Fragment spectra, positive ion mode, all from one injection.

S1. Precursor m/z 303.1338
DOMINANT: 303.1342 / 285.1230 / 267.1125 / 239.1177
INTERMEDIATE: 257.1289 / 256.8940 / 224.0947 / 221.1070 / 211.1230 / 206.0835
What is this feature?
Ion formula C16H19N2O4+; adduct and structure open. Estimated probability 1.00. Eluted at 145 s.
Peaks:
206.0835 = C14H10N2+•
211.1230 = C14H15N2+ (C2H4O4 lost)
221.1070 = C15H13N2+ (CH6O4 lost)
224.0947 = C14H12N2O+•
239.1177 = C15H15N2O+ (CH2O2 + H2O lost)
257.1289 = C15H17N2O2+ (CH2O2 lost)
267.1125 = C16H15N2O2+ (2 H2O lost)
285.1230 = C16H17N2O3+ (H2O lost)
303.1342 = precursor

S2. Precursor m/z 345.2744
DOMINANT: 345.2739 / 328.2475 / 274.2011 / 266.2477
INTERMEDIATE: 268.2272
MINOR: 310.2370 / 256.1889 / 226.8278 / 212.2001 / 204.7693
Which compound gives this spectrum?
Ion formula C18H37N2O4+; adduct and structure open. Estimated probability 0.99. Eluted at 146 s.
Peaks:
212.2001 = C13H26NO+
266.2477 = C17H32NO+ (CH5NO3 lost)
268.2272 = C16H30NO2+ (C2H7NO2 lost)
274.2011 = C14H28NO4+ (C4H9N lost)
310.2370 = C18H32NO3+ (H2O + NH3 lost)
328.2475 = C18H34NO4+ (NH3 lost)
345.2739 = precursor

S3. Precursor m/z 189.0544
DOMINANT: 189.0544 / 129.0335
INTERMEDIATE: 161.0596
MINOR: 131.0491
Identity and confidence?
Ion formula C11H9O3+; adduct and structure open. Estimated probability 1.00. Eluted at 147 s.
Peaks:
129.0335 = C9H5O+ (C2H4O2 lost)
131.0491 = C9H7O+ (C2H2O2 lost)
161.0596 = C10H9O2+ (CO lost)
189.0544 = precursor

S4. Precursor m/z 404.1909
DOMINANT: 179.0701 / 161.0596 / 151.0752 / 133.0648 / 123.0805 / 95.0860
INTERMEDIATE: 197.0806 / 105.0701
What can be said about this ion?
C18H30NO9+ fits the precursor and fragments; [M+NH4]+ of C18H26O9. Structure not assigned. Eluted at 151 s.
Peaks:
95.0860 = C7H11+
105.0701 = C8H9+
123.0805 = C8H11O+
133.0648 = C9H9O+
151.0752 = C9H11O2+
161.0596 = C10H9O2+
179.0701 = C10H11O3+
197.0806 = C10H13O4+

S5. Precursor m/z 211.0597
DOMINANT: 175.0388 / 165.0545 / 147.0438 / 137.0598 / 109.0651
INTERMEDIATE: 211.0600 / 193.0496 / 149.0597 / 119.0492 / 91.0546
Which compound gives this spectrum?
Ion formula C10H11O5+; adduct and structure open. Estimated probability 1.00. Eluted at 156 s.
Peaks:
91.0546 = C7H7+
109.0651 = C7H9O+
119.0492 = C8H7O+ (C2H4O4 lost)
137.0598 = C8H9O2+ (C2H2O3 lost)
147.0438 = C9H7O2+ (CH2O2 + H2O lost)
149.0597 = C9H9O2+ (CH2O3 lost)
165.0545 = C9H9O3+ (CH2O2 lost)
175.0388 = C10H7O3+ (2 H2O lost)
193.0496 = C10H9O4+ (H2O lost)
211.0600 = precursor

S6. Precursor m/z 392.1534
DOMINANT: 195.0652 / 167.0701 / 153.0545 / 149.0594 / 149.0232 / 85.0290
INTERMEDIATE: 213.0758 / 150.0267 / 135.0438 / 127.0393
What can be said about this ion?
C16H26NO10+; most likely C16H22O10 as [M+NH4]+. No structure assigned. Estimated probability 1.00. Eluted at 156 s.
Peaks:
85.0290 = C4H5O2+
127.0393 = C6H7O3+
135.0438 = C8H7O2+
149.0232 = C8H5O3+
149.0594 = C9H9O2+
153.0545 = C8H9O3+
167.0701 = C9H11O3+
195.0652 = C10H11O4+
213.0758 = C10H13O5+

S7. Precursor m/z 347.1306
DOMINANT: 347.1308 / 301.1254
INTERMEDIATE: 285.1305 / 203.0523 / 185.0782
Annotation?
C13H24NaO9+; most likely C13H24O9 as [M+Na]+. No structure assigned. Estimated probability 0.99. Eluted at 164 s.
Possible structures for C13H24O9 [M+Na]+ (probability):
O=C(O)C(O)CCCCCOC1OC(CO)C(O)C(O)C1O (in silico): 0.11
other: 0.89
Peaks:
185.0782 = C7H14NaO4+
203.0523 = C6H12NaO6+
285.1305 = C12H22NaO6+ (CH2O3 lost)
301.1254 = C12H22NaO7+ (CH2O2 lost)
347.1308 = precursor

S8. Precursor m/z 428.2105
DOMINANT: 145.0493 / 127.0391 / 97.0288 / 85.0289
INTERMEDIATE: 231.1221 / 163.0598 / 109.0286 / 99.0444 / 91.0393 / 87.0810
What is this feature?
C17H34NO11+; most likely C17H30O11 as [M+NH4]+. No structure assigned. Class: Fatty Acyls. Estimated probability 0.97. Eluted at 165 s.
Possible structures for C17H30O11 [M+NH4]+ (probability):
CC(C)=CCOC1OC(COC2OC(CO)C(O)C(O)C2O)C(O)C(O)C1O: 0.35
Lentztrehalose B, CC(C)=CCOC1C(CO)OC(OC2OC(CO)C(O)C(O)C2O)C(O)C1O: 0.03
other: 0.62
Peaks:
85.0289 = C4H5O2+
87.0810 = C5H11O+
91.0393 = C3H7O3+
97.0288 = C5H5O2+
99.0444 = C5H7O2+
109.0286 = C6H5O2+
127.0391 = C6H7O3+
145.0493 = C6H9O4+
163.0598 = C6H11O5+
231.1221 = C11H19O5+

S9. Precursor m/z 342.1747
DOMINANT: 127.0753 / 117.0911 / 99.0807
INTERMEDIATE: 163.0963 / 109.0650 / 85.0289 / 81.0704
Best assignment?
C13H28NO9+; most likely C13H24O9 as [M+NH4]+. No structure assigned. Class: Fatty Acyls. Estimated probability 0.99. Eluted at 165 s.
Peaks:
81.0704 = C6H9+
85.0289 = C4H5O2+
99.0807 = C6H11O+
109.0650 = C7H9O+
117.0911 = C6H13O2+
127.0753 = C7H11O2+
163.0963 = C7H15O4+

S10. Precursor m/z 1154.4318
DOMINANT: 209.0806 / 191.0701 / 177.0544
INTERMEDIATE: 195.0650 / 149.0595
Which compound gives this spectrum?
No confident match or formula. Eluted at 165 s.

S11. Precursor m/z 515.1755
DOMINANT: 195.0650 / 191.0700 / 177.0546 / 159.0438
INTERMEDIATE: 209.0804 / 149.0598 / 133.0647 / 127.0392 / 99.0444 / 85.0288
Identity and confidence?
Ion formula C23H31O13+; adduct and structure open. Estimated probability 0.98. Eluted at 167 s.
Peaks:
85.0288 = C4H5O2+
99.0444 = C5H7O2+
127.0392 = C6H7O3+
133.0647 = C9H9O+
149.0598 = C9H9O2+
159.0438 = C10H7O2+
177.0546 = C10H9O3+
191.0700 = C11H11O3+
195.0650 = C10H11O4+
209.0804 = C11H13O4+

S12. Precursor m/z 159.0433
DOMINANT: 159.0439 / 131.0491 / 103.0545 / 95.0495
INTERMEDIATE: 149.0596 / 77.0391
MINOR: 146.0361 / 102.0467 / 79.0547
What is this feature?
Ion formula C10H7O2+; adduct and structure open. Estimated probability 1.00. Eluted at 168 s.
Possible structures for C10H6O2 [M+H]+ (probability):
1,4-Naphthoquinone, O=C1C=CC(=O)c2ccccc21: 0.30
1,2-Naphthoquinone, O=C1C=Cc2ccccc2C1=O: 0.21
3-methylideneindene-1,2-dione, C=C1C(=O)C(=O)c2ccccc21: 0.03
other: 0.46
Peaks:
77.0391 = C6H5+ (C4H2O2 lost)
103.0545 = C8H7+ (C2O2 lost)
131.0491 = C9H7O+ (CO lost)
159.0439 = precursor

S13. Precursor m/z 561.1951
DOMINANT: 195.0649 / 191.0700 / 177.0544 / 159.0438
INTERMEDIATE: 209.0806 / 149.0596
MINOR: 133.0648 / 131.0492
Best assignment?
Ion formula C28H33O12+; adduct and structure open. Class: Prenol lipids. Estimated probability 0.99. Eluted at 170 s.
Peaks:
149.0596 = C9H9O2+
159.0438 = C10H7O2+
177.0544 = C10H9O3+
191.0700 = C11H11O3+
195.0649 = C10H11O4+
209.0806 = C11H13O4+

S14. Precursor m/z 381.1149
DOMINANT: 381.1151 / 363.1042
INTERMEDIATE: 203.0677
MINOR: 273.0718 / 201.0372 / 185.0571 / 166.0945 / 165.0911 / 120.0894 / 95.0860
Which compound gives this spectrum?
C16H22NaO9+; most likely C16H22O9 as [M+Na]+. No structure assigned. Estimated probability 0.92. Eluted at 175 s.
Peaks:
95.0860 = C7H11+
165.0911 = C10H13O2+
185.0571 = C10H10NaO2+
201.0372 = C6H10NaO6+
203.0677 = C10H12NaO3+
363.1042 = C16H20NaO8+ (H2O lost)
381.1151 = precursor

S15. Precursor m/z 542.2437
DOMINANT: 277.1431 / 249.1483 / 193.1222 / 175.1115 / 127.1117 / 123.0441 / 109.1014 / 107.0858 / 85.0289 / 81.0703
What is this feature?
C22H40NO14+; most likely C22H36O14 as [M+NH4]+. No structure assigned. Estimated probability 0.94. Eluted at 178 s.
Peaks:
81.0703 = C6H9+
85.0289 = C4H5O2+
107.0858 = C8H11+
109.1014 = C8H13+
123.0441 = C7H7O2+
127.1117 = C8H15O+
175.1115 = C12H15O+
193.1222 = C12H17O2+
249.1483 = C15H21O3+
277.1431 = C16H21O4+

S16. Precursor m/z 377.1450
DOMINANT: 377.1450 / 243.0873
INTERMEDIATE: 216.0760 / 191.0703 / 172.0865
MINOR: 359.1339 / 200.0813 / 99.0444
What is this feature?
Neutral formula C17H20N4O6 ([M+H]+); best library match Riboflavin, SMILES Cc1cc2nc3c(O)nc(=O)nc-3n(CC(O)C(O)C(O)CO)c2cc1C. Compound class: Organoheterocyclic compounds > Pteridines and derivatives. Eluted at 181 s.
Peaks:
99.0444 = C5H7O2+
172.0865 = C10H10N3+
200.0813 = C11H10N3O+
216.0760 = C11H10N3O2+
377.1450 = precursor

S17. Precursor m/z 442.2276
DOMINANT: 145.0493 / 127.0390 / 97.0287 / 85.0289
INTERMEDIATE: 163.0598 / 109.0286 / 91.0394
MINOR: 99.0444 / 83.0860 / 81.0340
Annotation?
C18H36NO11+; most likely C18H32O11 as [M+NH4]+. No structure assigned. Class: Fatty Acyls. Estimated probability 0.99. Eluted at 182 s.
Peaks:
85.0289 = C4H5O2+
91.0394 = C3H7O3+
97.0287 = C5H5O2+
99.0444 = C5H7O2+
109.0286 = C6H5O2+
127.0390 = C6H7O3+
145.0493 = C6H9O4+
163.0598 = C6H11O5+

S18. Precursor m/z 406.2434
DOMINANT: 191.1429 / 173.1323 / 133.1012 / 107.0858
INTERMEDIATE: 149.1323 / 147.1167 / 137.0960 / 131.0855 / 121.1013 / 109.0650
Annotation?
C19H36NO8+; most likely C19H32O8 as [M+NH4]+. No structure assigned. Class: Prenol lipids. Estimated probability 0.98. Eluted at 183 s.
Peaks:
107.0858 = C8H11+
109.0650 = C7H9O+
121.1013 = C9H13+
131.0855 = C10H11+
133.1012 = C10H13+
137.0960 = C9H13O+
147.1167 = C11H15+
149.1323 = C11H17+
173.1323 = C13H17+
191.1429 = C13H19O+

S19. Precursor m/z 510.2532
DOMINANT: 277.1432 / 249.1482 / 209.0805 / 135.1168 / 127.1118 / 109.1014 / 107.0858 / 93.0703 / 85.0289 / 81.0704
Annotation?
C22H40NO12+; most likely C22H36O12 as [M+NH4]+. No structure assigned. Estimated probability 0.94. Eluted at 186 s.
Peaks:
81.0704 = C6H9+
85.0289 = C4H5O2+
93.0703 = C7H9+
107.0858 = C8H11+
109.1014 = C8H13+
127.1118 = C8H15O+
135.1168 = C10H15+
209.0805 = C11H13O4+
249.1482 = C15H21O3+
277.1432 = C16H21O4+

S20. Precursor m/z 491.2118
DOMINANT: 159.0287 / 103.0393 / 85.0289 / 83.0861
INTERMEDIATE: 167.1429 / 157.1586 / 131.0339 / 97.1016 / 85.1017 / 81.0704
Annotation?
Tentative composition C22H35O12+. Estimated probability 0.80. Eluted at 187 s.
Peaks:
81.0704 = C6H9+
83.0861 = C6H11+
85.0289 = C4H5O2+
85.1017 = C6H13+
97.1016 = C7H13+
103.0393 = C4H7O3+
131.0339 = C5H7O4+
157.1586 = C10H21O+
159.0287 = C6H7O5+
167.1429 = C11H19O+

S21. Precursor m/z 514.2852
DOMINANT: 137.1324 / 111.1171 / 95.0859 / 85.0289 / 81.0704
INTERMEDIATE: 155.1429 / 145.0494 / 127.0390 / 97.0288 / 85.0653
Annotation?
C22H44NO12+; most likely C22H40O12 as [M+NH4]+. No structure assigned. Estimated probability 0.98. Eluted at 189 s.
Peaks:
81.0704 = C6H9+
85.0289 = C4H5O2+
85.0653 = C5H9O+
95.0859 = C7H11+
97.0288 = C5H5O2+
111.1171 = C8H15+
127.0390 = C6H7O3+
137.1324 = C10H17+
145.0494 = C6H9O4+
155.1429 = C10H19O+

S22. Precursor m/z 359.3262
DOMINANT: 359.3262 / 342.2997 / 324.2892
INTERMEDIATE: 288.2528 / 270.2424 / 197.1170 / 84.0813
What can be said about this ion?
C20H43N2O3+; most likely C20H42N2O3 as [M+H]+. No structure assigned. Estimated probability 0.95. Eluted at 190 s.
Peaks:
84.0813 = C5H10N+
197.1170 = C11H17O3+
270.2424 = C16H32NO2+ (C4H11NO lost)
288.2528 = C16H34NO3+ (C4H9N lost)
324.2892 = C20H38NO2+ (H2O + NH3 lost)
342.2997 = C20H40NO3+ (NH3 lost)
359.3262 = precursor

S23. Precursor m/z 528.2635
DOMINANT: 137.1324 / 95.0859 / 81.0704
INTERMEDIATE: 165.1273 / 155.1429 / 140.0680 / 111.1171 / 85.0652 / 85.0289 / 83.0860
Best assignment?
C22H42NO13+; most likely C22H38O13 as [M+NH4]+. No structure assigned. Estimated probability 0.99. Eluted at 191 s.
Peaks:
81.0704 = C6H9+
83.0860 = C6H11+
85.0289 = C4H5O2+
85.0652 = C5H9O+
95.0859 = C7H11+
111.1171 = C8H15+
137.1324 = C10H17+
155.1429 = C10H19O+
165.1273 = C11H17O+

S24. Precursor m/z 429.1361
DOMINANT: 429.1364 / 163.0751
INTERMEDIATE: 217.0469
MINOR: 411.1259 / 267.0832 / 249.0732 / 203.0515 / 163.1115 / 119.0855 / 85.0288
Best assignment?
C17H26NaO11+; most likely C17H26O11 as [M+Na]+. No structure assigned. Class: Prenol lipids. Estimated probability 0.94. Eluted at 193 s.
Possible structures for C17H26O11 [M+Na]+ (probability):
Ipolamiide, COC(=O)C1=COC(OC2OC(CO)C(O)C(O)C2O)C2C(C)(O)CCC12O: 0.07
Shanzhiside methyl ester, COC(=O)C1=COC(OC2OC(CO)C(O)C(O)C2O)C2C1C(O)CC2(C)O: 0.04
other: 0.89
Peaks:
85.0288 = C4H5O2+
119.0855 = C9H11+
163.0751 = C10H11O2+
163.1115 = C11H15O+
217.0469 = C10H10NaO4+
249.0732 = C11H14NaO5+
267.0832 = C11H16NaO6+
411.1259 = C17H24NaO10+ (H2O lost)
429.1364 = precursor

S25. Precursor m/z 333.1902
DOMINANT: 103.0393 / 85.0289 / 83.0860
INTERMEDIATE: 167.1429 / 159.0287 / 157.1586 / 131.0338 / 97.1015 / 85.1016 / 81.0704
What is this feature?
C16H29O7+; most likely C16H28O7 as [M+H]+. No structure assigned. Estimated probability 0.77. Eluted at 194 s.
Peaks:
81.0704 = C6H9+
83.0860 = C6H11+
85.0289 = C4H5O2+
85.1016 = C6H13+
97.1015 = C7H13+
103.0393 = C4H7O3+
131.0338 = C5H7O4+
157.1586 = C10H21O+
159.0287 = C6H7O5+
167.1429 = C11H19O+

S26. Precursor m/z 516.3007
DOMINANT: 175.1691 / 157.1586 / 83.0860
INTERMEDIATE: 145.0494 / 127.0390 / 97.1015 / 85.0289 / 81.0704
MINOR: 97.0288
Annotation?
C22H46NO12+; most likely C22H42O12 as [M+NH4]+. No structure assigned. Class: Fatty Acyls. Estimated probability 0.97. Eluted at 196 s.
Peaks:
81.0704 = C6H9+
83.0860 = C6H11+
85.0289 = C4H5O2+
97.1015 = C7H13+
127.0390 = C6H7O3+
145.0494 = C6H9O4+
157.1586 = C10H21O+
175.1691 = C10H23O2+

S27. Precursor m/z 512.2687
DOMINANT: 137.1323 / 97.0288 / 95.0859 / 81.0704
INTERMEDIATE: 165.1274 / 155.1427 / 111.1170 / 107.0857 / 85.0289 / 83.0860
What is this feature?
C22H42NO12+; most likely C22H38O12 as [M+NH4]+. No structure assigned. Class: Fatty Acyls. Estimated probability 0.99. Eluted at 196 s.
Peaks:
81.0704 = C6H9+
83.0860 = C6H11+
85.0289 = C4H5O2+
95.0859 = C7H11+
97.0288 = C5H5O2+
107.0857 = C8H11+
111.1170 = C8H15+
137.1323 = C10H17+
155.1427 = C10H19O+
165.1274 = C11H17O+

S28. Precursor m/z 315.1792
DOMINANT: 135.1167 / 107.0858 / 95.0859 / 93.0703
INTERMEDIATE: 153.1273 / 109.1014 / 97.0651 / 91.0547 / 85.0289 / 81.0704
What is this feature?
Ion formula C16H27O6+; adduct and structure open. Estimated probability 0.99. Eluted at 197 s.
Peaks:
81.0704 = C6H9+
85.0289 = C4H5O2+
91.0547 = C7H7+
93.0703 = C7H9+
95.0859 = C7H11+
97.0651 = C6H9O+
107.0858 = C8H11+
109.1014 = C8H13+
135.1167 = C10H15+
153.1273 = C10H17O+

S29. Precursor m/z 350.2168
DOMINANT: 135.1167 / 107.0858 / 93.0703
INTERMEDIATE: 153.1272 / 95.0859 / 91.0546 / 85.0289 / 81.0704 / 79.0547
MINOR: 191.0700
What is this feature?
C16H32NO7+; most likely C16H28O7 as [M+NH4]+. No structure assigned. Class: Prenol lipids. Estimated probability 0.99. Eluted at 197 s.
Possible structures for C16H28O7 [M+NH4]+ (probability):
CC(C)C1(OC2OC(CO)C(O)C(O)C2O)CC=C(CO)CC1: 0.05
CC(C)=CCC(O)C(C)=CCOC1OC(CO)C(O)C(O)C1O: 0.05
other: 0.90
Peaks:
79.0547 = C6H7+
81.0704 = C6H9+
85.0289 = C4H5O2+
91.0546 = C7H7+
93.0703 = C7H9+
95.0859 = C7H11+
107.0858 = C8H11+
135.1167 = C10H15+
153.1272 = C10H17O+
191.0700 = C11H11O3+

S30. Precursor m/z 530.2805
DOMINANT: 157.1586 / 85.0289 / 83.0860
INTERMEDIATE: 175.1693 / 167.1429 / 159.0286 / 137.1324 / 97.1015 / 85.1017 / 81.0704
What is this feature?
C22H44NO13+; most likely C22H40O13 as [M+NH4]+. No structure assigned. Class: Fatty Acyls. Estimated probability 0.94. Eluted at 197 s.
Peaks:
81.0704 = C6H9+
83.0860 = C6H11+
85.0289 = C4H5O2+
85.1017 = C6H13+
97.1015 = C7H13+
137.1324 = C10H17+
157.1586 = C10H21O+
159.0286 = C6H7O5+
167.1429 = C11H19O+
175.1693 = C10H23O2+

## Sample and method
Species: Stachytarpheta cayennensis
MS platform: Q Exactive
Run details: latitude and longitude as deposited: 21.59 N, 157.96 W; method: C18 reverse phase, positive mode, Q Exactive; extract: methanol-water (4:1); material: plant
Study: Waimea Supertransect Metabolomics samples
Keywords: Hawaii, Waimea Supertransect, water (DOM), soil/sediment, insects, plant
